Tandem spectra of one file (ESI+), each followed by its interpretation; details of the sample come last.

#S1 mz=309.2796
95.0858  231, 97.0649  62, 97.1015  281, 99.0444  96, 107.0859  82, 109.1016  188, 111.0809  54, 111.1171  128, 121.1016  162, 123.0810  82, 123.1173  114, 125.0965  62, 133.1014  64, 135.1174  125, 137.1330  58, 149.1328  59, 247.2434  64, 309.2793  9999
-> The ion is C20H37O2+. (p = 1.00). Retention time: 646 s.
Annotated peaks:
- 95.0858: C7H11+
- 97.0649: C6H9O+
- 97.1015: C7H13+
- 99.0444: C5H7O2+
- 107.0859: C8H11+
- 109.1016: C8H13+
- 111.0809: C7H11O+
- 111.1171: C8H15+
- 121.1016: C9H13+
- 123.0810: C8H11O+
- 123.1173: C9H15+
- 125.0965: C8H13O+
- 133.1014: C10H13+
- 135.1174: C10H15+
- 137.1330: C10H17+
- 149.1328: C11H17+
- 247.2434: C18H31+
- 309.2793: C20H37O2+ precursor

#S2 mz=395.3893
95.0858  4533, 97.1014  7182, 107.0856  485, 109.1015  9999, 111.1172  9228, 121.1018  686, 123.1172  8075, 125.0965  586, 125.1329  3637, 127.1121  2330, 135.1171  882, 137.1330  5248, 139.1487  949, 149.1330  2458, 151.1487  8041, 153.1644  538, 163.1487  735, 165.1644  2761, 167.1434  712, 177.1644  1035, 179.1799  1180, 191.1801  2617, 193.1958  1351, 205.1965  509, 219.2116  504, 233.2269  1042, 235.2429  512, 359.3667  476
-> Likely formula C26H50O2 ([M+H]+, ion C26H51O2+). (p = 0.81). Retention time: 666 s.
Annotated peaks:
- 95.0858: C7H11+
- 97.1014: C7H13+
- 107.0856: C8H11+
- 109.1015: C8H13+
- 111.1172: C8H15+
- 121.1018: C9H13+
- 123.1172: C9H15+
- 125.0965: C8H13O+
- 125.1329: C9H17+
- 127.1121: C8H15O+
- 135.1171: C10H15+
- 137.1330: C10H17+
- 139.1487: C10H19+
- 149.1330: C11H17+
- 151.1487: C11H19+
- 153.1644: C11H21+
- 163.1487: C12H19+
- 165.1644: C12H21+
- 167.1434: C11H19O+
- 177.1644: C13H21+
- 179.1799: C13H23+
- 191.1801: C14H23+
- 193.1958: C14H25+
- 205.1965: C15H25+
- 235.2429: C17H31+

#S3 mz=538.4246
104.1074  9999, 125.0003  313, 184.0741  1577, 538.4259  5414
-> The ion is C28H61NO6P+. (p = 1.00). Retention time: 752 s.
Annotated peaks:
- 104.1074: C5H14NO+
- 184.0741: C5H15NO4P+
- 538.4259: C28H61NO6P+ precursor

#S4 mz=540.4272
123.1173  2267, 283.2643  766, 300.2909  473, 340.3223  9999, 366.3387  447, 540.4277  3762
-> The ion is C31H58NO6+. Likely class: Fatty Acyls. (p = 0.99). Retention time: 700 s.
Annotated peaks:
- 123.1173: C9H15+
- 283.2643: C18H35O2+
- 300.2909: C18H38NO2+
- 340.3223: C21H42NO2+
- 366.3387: C23H44NO2+
- 540.4277: C31H58NO6+ precursor

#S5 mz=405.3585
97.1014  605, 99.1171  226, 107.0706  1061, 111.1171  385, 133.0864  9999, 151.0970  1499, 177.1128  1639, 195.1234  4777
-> The ion is C23H49O5+. Likely class: Organooxygen compounds. (p = 0.99). Retention time: 627 s.
Annotated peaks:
- 97.1014: C7H13+
- 107.0706: C4H11O3+
- 151.0970: C6H15O4+
- 195.1234: C8H19O5+

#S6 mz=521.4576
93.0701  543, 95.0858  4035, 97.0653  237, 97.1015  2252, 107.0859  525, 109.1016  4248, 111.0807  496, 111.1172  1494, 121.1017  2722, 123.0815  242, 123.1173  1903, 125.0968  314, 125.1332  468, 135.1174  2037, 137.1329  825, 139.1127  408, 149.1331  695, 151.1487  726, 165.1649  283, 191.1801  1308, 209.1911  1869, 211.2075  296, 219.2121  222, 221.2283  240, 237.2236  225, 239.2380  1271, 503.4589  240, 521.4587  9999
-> The ion is C33H61O4+. Likely class: Glycerolipids. (p = 1.00). Retention time: 779 s.
Annotated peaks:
- 93.0701: C7H9+
- 95.0858: C7H11+
- 97.0653: C6H9O+
- 97.1015: C7H13+
- 107.0859: C8H11+
- 109.1016: C8H13+
- 111.0807: C7H11O+
- 111.1172: C8H15+
- 121.1017: C9H13+
- 123.0815: C8H11O+
- 123.1173: C9H15+
- 125.0968: C8H13O+
- 125.1332: C9H17+
- 135.1174: C10H15+
- 137.1329: C10H17+
- 139.1127: C9H15O+
- 149.1331: C11H17+
- 151.1487: C11H19+
- 165.1649: C12H21+
- 191.1801: C14H23+
- 209.1911: C14H25O+
- 219.2121: C16H27+
- 239.2380: C16H31O+
- 521.4587: C33H61O4+ precursor

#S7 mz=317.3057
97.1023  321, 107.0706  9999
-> The ion is C19H41O3+. (p = 0.99). Retention time: 670 s.
Annotated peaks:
- 107.0706: C4H11O3+

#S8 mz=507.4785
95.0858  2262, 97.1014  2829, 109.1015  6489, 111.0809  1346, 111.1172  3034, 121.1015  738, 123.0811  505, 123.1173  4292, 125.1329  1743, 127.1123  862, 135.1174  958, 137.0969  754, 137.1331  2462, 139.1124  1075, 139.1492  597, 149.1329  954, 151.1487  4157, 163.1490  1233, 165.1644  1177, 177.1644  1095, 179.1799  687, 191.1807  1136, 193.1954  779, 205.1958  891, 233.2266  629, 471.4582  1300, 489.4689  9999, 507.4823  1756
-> The ion is C33H63O3+. (p = 0.98). Retention time: 802 s.
Annotated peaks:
- 95.0858: C7H11+
- 97.1014: C7H13+
- 109.1015: C8H13+
- 111.0809: C7H11O+
- 111.1172: C8H15+
- 121.1015: C9H13+
- 123.0811: C8H11O+
- 123.1173: C9H15+
- 125.1329: C9H17+
- 127.1123: C8H15O+
- 135.1174: C10H15+
- 137.0969: C9H13O+
- 137.1331: C10H17+
- 139.1124: C9H15O+
- 139.1492: C10H19+
- 149.1329: C11H17+
- 151.1487: C11H19+
- 163.1490: C12H19+
- 165.1644: C12H21+
- 177.1644: C13H21+
- 179.1799: C13H23+
- 191.1807: C14H23+
- 193.1954: C14H25+
- 205.1958: C15H25+
- 233.2266: C17H29+
- 471.4582: C33H59O+
- 489.4689: C33H61O2+
- 507.4823: C33H63O3+ precursor

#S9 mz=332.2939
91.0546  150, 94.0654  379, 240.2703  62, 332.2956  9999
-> Likely formula C22H37NO ([M+H]+, ion C22H38NO+). Likely class: Benzene and substituted derivatives. (p = 0.96). Retention time: 712 s.
Ranked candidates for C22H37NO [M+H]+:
- N-phenylhexadecanamide, CCCCCCCCCCCCCCCC(=O)Nc1ccccc1 0.48
- other 0.52
Annotated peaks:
- 91.0546: C7H7+
- 94.0654: C6H8N+
- 240.2703: C16H34N+
- 332.2956: C22H38NO+ precursor

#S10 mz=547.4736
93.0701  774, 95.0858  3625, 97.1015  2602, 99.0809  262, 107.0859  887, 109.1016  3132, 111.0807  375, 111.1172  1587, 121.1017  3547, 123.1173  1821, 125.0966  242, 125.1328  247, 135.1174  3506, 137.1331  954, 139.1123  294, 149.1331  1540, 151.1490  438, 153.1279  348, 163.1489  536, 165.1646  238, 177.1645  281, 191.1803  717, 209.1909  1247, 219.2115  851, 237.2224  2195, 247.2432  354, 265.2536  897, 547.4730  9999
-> Likely formula C35H64O5 ([M+H-H2O]+, ion C35H63O4+). Likely class: Glycerolipids. (p = 0.92). Retention time: 789 s.
Annotated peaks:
- 93.0701: C7H9+
- 95.0858: C7H11+
- 97.1015: C7H13+
- 99.0809: C6H11O+
- 107.0859: C8H11+
- 109.1016: C8H13+
- 111.0807: C7H11O+
- 111.1172: C8H15+
- 121.1017: C9H13+
- 123.1173: C9H15+
- 125.0966: C8H13O+
- 125.1328: C9H17+
- 135.1174: C10H15+
- 137.1331: C10H17+
- 139.1123: C9H15O+
- 149.1331: C11H17+
- 151.1490: C11H19+
- 153.1279: C10H17O+
- 163.1489: C12H19+
- 165.1646: C12H21+
- 177.1645: C13H21+
- 191.1803: C14H23+
- 209.1909: C14H25O+
- 219.2115: C16H27+
- 237.2224: C16H29O+
- 247.2432: C18H31+
- 265.2536: C18H33O+
- 547.4730: C35H63O4+ precursor

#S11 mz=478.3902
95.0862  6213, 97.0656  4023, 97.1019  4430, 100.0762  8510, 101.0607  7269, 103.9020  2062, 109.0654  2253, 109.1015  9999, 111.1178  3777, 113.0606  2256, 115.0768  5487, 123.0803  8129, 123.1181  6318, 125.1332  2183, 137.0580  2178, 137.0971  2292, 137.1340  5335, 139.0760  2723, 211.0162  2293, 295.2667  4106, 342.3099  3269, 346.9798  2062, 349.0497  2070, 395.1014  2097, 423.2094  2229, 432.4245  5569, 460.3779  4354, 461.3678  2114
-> The ion is C29H52NO4+. (p = 0.96). Retention time: 723 s.
Annotated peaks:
- 95.0862: C7H11+
- 97.0656: C6H9O+
- 97.1019: C7H13+
- 101.0607: C5H9O2+
- 109.0654: C7H9O+
- 109.1015: C8H13+
- 111.1178: C8H15+
- 113.0606: C6H9O2+
- 123.0803: C8H11O+
- 123.1181: C9H15+
- 125.1332: C9H17+
- 137.0971: C9H13O+
- 139.0760: C8H11O2+

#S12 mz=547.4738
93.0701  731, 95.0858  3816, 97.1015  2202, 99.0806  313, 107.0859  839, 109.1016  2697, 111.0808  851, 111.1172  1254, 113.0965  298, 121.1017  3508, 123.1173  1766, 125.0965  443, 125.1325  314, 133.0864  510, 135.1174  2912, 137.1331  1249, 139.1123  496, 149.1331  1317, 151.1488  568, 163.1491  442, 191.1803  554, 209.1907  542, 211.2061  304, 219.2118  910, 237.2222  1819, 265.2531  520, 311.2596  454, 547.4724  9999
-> The ion is C35H63O4+. Likely class: Glycerolipids. (p = 0.97). Retention time: 799 s.
Annotated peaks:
- 93.0701: C7H9+
- 95.0858: C7H11+
- 97.1015: C7H13+
- 99.0806: C6H11O+
- 107.0859: C8H11+
- 109.1016: C8H13+
- 111.0808: C7H11O+
- 111.1172: C8H15+
- 113.0965: C7H13O+
- 121.1017: C9H13+
- 123.1173: C9H15+
- 125.0965: C8H13O+
- 125.1325: C9H17+
- 135.1174: C10H15+
- 137.1331: C10H17+
- 139.1123: C9H15O+
- 149.1331: C11H17+
- 151.1488: C11H19+
- 163.1491: C12H19+
- 191.1803: C14H23+
- 209.1907: C14H25O+
- 211.2061: C14H27O+
- 219.2118: C16H27+
- 237.2222: C16H29O+
- 265.2531: C18H33O+
- 311.2596: C19H35O3+
- 547.4724: C35H63O4+ precursor

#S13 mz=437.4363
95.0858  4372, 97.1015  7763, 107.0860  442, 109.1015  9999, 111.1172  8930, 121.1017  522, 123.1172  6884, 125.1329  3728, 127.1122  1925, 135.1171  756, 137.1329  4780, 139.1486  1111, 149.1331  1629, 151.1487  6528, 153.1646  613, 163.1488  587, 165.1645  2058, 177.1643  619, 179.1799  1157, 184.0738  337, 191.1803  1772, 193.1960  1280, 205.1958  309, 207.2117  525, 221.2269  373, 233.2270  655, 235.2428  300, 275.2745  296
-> The ion is C29H57O2+. (p = 0.96). Retention time: 787 s.
Annotated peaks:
- 95.0858: C7H11+
- 97.1015: C7H13+
- 107.0860: C8H11+
- 109.1015: C8H13+
- 111.1172: C8H15+
- 121.1017: C9H13+
- 123.1172: C9H15+
- 125.1329: C9H17+
- 127.1122: C8H15O+
- 135.1171: C10H15+
- 137.1329: C10H17+
- 139.1486: C10H19+
- 149.1331: C11H17+
- 151.1487: C11H19+
- 153.1646: C11H21+
- 163.1488: C12H19+
- 165.1645: C12H21+
- 177.1643: C13H21+
- 179.1799: C13H23+
- 191.1803: C14H23+
- 193.1960: C14H25+
- 207.2117: C15H27+
- 233.2270: C17H29+

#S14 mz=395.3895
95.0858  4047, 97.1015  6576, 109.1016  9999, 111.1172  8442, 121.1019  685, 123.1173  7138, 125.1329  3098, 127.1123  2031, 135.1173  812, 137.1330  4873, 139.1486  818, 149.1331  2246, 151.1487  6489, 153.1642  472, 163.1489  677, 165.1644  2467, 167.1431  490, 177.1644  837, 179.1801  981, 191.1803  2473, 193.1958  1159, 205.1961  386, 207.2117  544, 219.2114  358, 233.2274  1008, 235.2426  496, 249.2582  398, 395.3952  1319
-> Likely formula C26H50O2 ([M+H]+, ion C26H51O2+). (p = 0.81). Retention time: 636 s.
Annotated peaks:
- 95.0858: C7H11+
- 97.1015: C7H13+
- 109.1016: C8H13+
- 111.1172: C8H15+
- 121.1019: C9H13+
- 123.1173: C9H15+
- 125.1329: C9H17+
- 127.1123: C8H15O+
- 135.1173: C10H15+
- 137.1330: C10H17+
- 139.1486: C10H19+
- 149.1331: C11H17+
- 151.1487: C11H19+
- 153.1642: C11H21+
- 163.1489: C12H19+
- 165.1644: C12H21+
- 167.1431: C11H19O+
- 177.1644: C13H21+
- 179.1801: C13H23+
- 191.1803: C14H23+
- 193.1958: C14H25+
- 207.2117: C15H27+
- 235.2426: C17H31+

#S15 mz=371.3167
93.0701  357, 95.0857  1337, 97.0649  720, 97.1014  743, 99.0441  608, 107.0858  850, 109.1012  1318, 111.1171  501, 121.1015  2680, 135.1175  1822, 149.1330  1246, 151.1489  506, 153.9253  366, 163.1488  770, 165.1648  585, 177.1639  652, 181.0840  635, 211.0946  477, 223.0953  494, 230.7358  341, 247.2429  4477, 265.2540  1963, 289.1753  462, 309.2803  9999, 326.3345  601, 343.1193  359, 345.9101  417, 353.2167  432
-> Likely formula C22H42O4 ([M+H]+, ion C22H43O4+). Likely class: Fatty Acyls. (p = 0.97). Retention time: 679 s.
Ranked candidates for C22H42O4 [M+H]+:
- 2-(2-hydroxyethoxy)ethyl (Z)-octadec-9-enoate, CCCCCCCCC=CCCCCCCCC(=O)OCCOCCO 0.48
- other 0.52
Annotated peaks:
- 95.0857: C7H11+
- 97.0649: C6H9O+
- 97.1014: C7H13+
- 99.0441: C5H7O2+
- 107.0858: C8H11+
- 109.1012: C8H13+
- 111.1171: C8H15+
- 121.1015: C9H13+
- 135.1175: C10H15+
- 149.1330: C11H17+
- 151.1489: C11H19+
- 163.1488: C12H19+
- 165.1648: C12H21+
- 177.1639: C13H21+
- 265.2540: C18H33O+
- 309.2803: C20H37O2+

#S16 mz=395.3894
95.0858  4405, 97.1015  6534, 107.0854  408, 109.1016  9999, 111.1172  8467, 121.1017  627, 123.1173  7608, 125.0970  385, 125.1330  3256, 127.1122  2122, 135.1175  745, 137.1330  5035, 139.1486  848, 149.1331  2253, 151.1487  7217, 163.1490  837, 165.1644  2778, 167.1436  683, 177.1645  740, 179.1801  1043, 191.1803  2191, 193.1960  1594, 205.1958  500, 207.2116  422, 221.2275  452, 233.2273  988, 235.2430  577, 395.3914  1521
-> Likely formula C26H50O2 ([M+H]+, ion C26H51O2+). (p = 0.81). Retention time: 657 s.
Annotated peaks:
- 95.0858: C7H11+
- 97.1015: C7H13+
- 107.0854: C8H11+
- 109.1016: C8H13+
- 111.1172: C8H15+
- 121.1017: C9H13+
- 123.1173: C9H15+
- 125.1330: C9H17+
- 127.1122: C8H15O+
- 135.1175: C10H15+
- 137.1330: C10H17+
- 139.1486: C10H19+
- 149.1331: C11H17+
- 151.1487: C11H19+
- 163.1490: C12H19+
- 165.1644: C12H21+
- 167.1436: C11H19O+
- 177.1645: C13H21+
- 179.1801: C13H23+
- 191.1803: C14H23+
- 193.1960: C14H25+
- 205.1958: C15H25+
- 207.2116: C15H27+
- 221.2275: C16H29+
- 235.2430: C17H31+
- 395.3914: C26H51O2+ precursor

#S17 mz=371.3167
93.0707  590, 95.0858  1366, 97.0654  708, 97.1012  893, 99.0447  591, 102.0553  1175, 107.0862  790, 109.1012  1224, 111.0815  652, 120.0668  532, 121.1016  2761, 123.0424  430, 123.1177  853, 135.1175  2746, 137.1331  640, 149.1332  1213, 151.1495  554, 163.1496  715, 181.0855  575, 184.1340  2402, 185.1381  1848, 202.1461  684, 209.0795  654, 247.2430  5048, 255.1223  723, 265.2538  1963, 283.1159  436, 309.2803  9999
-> Likely formula C22H42O4 ([M+H]+, ion C22H43O4+). Likely class: Fatty Acyls. (p = 0.97). Retention time: 669 s.
Ranked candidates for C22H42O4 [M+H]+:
- 2-(2-hydroxyethoxy)ethyl (Z)-octadec-9-enoate, CCCCCCCCC=CCCCCCCCC(=O)OCCOCCO 0.48
- other 0.52
Annotated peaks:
- 93.0707: C7H9+
- 95.0858: C7H11+
- 97.0654: C6H9O+
- 97.1012: C7H13+
- 99.0447: C5H7O2+
- 107.0862: C8H11+
- 109.1012: C8H13+
- 111.0815: C7H11O+
- 121.1016: C9H13+
- 123.1177: C9H15+
- 135.1175: C10H15+
- 137.1331: C10H17+
- 149.1332: C11H17+
- 151.1495: C11H19+
- 163.1496: C12H19+
- 265.2538: C18H33O+
- 309.2803: C20H37O2+

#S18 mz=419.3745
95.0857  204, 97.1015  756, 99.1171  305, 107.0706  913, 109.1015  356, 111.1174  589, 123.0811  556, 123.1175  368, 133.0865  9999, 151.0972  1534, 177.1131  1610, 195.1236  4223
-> Likely formula C24H50O5 ([M+H]+, ion C24H51O5+). Likely class: Organooxygen compounds. (p = 0.97). Retention time: 698 s.
Ranked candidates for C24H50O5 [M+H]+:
- 2-[2-[2-(2-hexadecoxyethoxy)ethoxy]ethoxy]ethanol, CCCCCCCCCCCCCCCCOCCOCCOCCOCCO 0.46
- other 0.54
Annotated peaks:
- 97.1015: C7H13+
- 107.0706: C4H11O3+
- 111.1174: C8H15+
- 123.0811: C8H11O+
- 151.0972: C6H15O4+
- 195.1236: C8H19O5+

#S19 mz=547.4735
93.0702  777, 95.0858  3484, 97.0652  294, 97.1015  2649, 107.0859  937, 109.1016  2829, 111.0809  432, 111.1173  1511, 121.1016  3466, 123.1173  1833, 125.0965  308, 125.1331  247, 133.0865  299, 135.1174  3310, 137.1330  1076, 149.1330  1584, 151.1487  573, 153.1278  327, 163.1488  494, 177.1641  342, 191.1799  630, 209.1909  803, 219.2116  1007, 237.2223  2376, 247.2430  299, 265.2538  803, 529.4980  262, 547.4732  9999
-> Likely formula C35H64O5 ([M+H-H2O]+, ion C35H63O4+). Likely class: Glycerolipids. (p = 0.91). Retention time: 781 s.
Annotated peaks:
- 93.0702: C7H9+
- 95.0858: C7H11+
- 97.0652: C6H9O+
- 97.1015: C7H13+
- 107.0859: C8H11+
- 109.1016: C8H13+
- 111.0809: C7H11O+
- 111.1173: C8H15+
- 121.1016: C9H13+
- 123.1173: C9H15+
- 125.0965: C8H13O+
- 125.1331: C9H17+
- 135.1174: C10H15+
- 137.1330: C10H17+
- 149.1330: C11H17+
- 151.1487: C11H19+
- 153.1278: C10H17O+
- 163.1488: C12H19+
- 177.1641: C13H21+
- 191.1799: C14H23+
- 209.1909: C14H25O+
- 219.2116: C16H27+
- 237.2223: C16H29O+
- 247.2430: C18H31+
- 265.2538: C18H33O+
- 547.4732: C35H63O4+ precursor

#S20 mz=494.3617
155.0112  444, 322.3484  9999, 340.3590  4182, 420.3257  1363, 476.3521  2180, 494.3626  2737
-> [M+H]+ of LPE O-20:1, C25H52NO6P. (p = 0.91). Retention time: 758 s.
Annotated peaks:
- 155.0112: C3H8O5P+
- 322.3484: C22H44N+
- 340.3590: C22H46NO+
- 420.3257: C22H47NO4P+
- 476.3521: C25H51NO5P+
- 494.3626: C25H53NO6P+ precursor

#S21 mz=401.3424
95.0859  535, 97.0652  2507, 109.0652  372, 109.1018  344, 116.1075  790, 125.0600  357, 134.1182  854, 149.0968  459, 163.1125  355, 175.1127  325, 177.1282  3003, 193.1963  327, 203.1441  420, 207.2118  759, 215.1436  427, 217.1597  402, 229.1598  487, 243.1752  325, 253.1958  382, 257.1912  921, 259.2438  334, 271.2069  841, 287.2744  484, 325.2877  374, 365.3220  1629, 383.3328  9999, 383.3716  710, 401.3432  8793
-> Level 3: C27H44O2 | [M+H]+ | 7-alpha-hydroxy-4-cholesten-3-one or isomer | CC(C)CCCC(C)C1CCC2C3C(O)CC4=CC(=O)CCC4(C)C3CCC12C The isomer 7alpha-Hydroxy-4-cholesten-3-one (CC(C)CCCC(C)C1CCC2C3C(O)C=C4CC(=O)CCC4(C)C3CCC12C) fits about as well. Belongs to Lipids and lipid-like molecules > Steroids and steroid derivatives. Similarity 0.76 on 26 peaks. Retention time: 702 s.
Annotated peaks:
- 95.0859: C7H11+
- 97.0652: C6H9O+
- 109.1018: C8H13+
- 125.0600: C7H9O2+
- 149.0968: C10H13O+
- 163.1125: C11H15O+
- 175.1127: C12H15O+
- 177.1282: C12H17O+
- 193.1963: C14H25+
- 203.1441: C14H19O+
- 207.2118: C15H27+
- 217.1597: C15H21O+
- 229.1598: C16H21O+
- 257.1912: C18H25O+
- 271.2069: C19H27O+
- 287.2744: C21H35+
- 365.3220: C27H41+
- 383.3328: C27H43O+
- 401.3432: C27H45O2+ precursor

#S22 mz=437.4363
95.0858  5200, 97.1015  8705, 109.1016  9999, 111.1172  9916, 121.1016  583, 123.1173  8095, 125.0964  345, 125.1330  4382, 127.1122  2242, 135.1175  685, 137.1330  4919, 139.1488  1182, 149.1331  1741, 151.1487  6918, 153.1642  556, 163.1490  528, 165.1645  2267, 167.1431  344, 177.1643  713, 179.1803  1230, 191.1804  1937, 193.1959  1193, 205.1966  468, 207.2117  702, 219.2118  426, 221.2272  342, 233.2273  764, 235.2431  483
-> The ion is C29H57O2+. (p = 0.96). Retention time: 779 s.
Annotated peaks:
- 95.0858: C7H11+
- 97.1015: C7H13+
- 109.1016: C8H13+
- 111.1172: C8H15+
- 121.1016: C9H13+
- 123.1173: C9H15+
- 125.1330: C9H17+
- 127.1122: C8H15O+
- 135.1175: C10H15+
- 137.1330: C10H17+
- 139.1488: C10H19+
- 149.1331: C11H17+
- 151.1487: C11H19+
- 153.1642: C11H21+
- 163.1490: C12H19+
- 165.1645: C12H21+
- 177.1643: C13H21+
- 179.1803: C13H23+
- 191.1804: C14H23+
- 193.1959: C14H25+
- 205.1966: C15H25+
- 207.2117: C15H27+
- 219.2118: C16H27+
- 233.2273: C17H29+
- 235.2431: C17H31+

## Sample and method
Organism: Homo sapiens
MS platform: LTQ Orbitrap Velos
Study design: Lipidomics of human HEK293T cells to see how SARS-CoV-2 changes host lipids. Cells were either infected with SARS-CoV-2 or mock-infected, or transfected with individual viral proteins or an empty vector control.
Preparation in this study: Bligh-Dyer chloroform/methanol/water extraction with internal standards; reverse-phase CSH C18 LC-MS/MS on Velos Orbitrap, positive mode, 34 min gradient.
This injection: strain: HEK293T-ACE2; treatment: mock infection; material: cells; time: 24 h
Dataset: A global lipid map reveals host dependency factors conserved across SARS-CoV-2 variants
